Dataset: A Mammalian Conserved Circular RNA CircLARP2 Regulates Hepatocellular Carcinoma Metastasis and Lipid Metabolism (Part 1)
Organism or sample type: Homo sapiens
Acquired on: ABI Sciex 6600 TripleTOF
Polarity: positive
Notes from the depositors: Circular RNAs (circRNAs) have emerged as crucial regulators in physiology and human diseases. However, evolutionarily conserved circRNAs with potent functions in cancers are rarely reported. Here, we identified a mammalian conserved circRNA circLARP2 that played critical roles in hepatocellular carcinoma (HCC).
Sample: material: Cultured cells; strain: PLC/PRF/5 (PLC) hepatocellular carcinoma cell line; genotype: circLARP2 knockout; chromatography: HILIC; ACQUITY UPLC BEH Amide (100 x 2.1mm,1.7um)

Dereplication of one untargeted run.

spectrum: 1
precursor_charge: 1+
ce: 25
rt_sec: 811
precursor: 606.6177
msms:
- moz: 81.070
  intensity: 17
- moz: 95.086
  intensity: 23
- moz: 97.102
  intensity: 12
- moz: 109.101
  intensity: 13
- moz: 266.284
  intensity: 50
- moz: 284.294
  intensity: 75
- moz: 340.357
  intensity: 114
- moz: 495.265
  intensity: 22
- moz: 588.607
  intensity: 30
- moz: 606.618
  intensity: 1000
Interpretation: The ion is C40H80NO2+. Class: Sphingolipids. Confidence 0.99.
Peaks:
81.070 = C6H9+
95.086 = C7H11+
97.102 = C7H13+
109.101 = C8H13+
266.284 = C18H36N+
284.294 = C18H38NO+
340.357 = C22H46NO+
588.607 = C40H78NO+
606.618 = C40H80NO2+ (precursor)

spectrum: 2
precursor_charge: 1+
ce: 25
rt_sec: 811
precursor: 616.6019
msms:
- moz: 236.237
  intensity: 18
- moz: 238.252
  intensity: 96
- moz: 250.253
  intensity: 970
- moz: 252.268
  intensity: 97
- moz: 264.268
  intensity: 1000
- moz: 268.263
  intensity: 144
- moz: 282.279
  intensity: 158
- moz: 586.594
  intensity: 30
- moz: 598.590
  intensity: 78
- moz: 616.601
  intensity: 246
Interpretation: The ion is C41H78NO2+. Class: Sphingolipids. Confidence 0.99.
Peaks:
238.252 = C16H32N+
250.253 = C17H32N+
252.268 = C17H34N+
264.268 = C18H34N+
268.263 = C17H34NO+
282.279 = C18H36NO+
616.601 = C41H78NO2+ (precursor)

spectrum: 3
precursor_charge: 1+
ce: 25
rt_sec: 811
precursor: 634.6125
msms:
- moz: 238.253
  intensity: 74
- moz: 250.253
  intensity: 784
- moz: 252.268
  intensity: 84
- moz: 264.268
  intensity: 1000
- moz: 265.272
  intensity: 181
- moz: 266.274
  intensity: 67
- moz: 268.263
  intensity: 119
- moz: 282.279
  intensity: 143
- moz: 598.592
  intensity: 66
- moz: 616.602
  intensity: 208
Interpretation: ceramide; Cer 41:2;O2; C41H79NO3; [M+H]+. Only the total of carbons and double bonds is known.
Peaks:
238.253 = C16H32N+
250.253 = C17H32N+
252.268 = C17H34N+
264.268 = C18H34N+
268.263 = C17H34NO+
282.279 = C18H36NO+
598.592 = C41H76NO+
616.602 = C41H78NO2+

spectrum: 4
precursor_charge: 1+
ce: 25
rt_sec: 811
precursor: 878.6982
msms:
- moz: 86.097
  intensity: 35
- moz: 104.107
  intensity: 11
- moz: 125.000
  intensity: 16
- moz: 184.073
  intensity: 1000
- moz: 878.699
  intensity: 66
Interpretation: Lipid PC O-44:5 (C52H96NO7P, [M+H]+); chains and positions are not fixed. Confidence 0.98.
Peaks:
184.073 = C5H15NO4P+
878.699 = C52H97NO7P+ (precursor)

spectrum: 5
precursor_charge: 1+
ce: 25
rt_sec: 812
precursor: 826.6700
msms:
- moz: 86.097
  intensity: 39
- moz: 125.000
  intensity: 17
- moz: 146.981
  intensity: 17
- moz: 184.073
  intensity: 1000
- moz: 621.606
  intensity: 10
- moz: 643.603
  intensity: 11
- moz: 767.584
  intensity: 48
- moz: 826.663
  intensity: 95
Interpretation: ether phosphatidylcholine; PC O-40:3; C48H92NO7P; [M+H]+. Sum composition; the individual chains are not resolved.
Peaks:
184.073 = C5H15NO4P+
826.663 = C48H93NO7P+ (precursor)
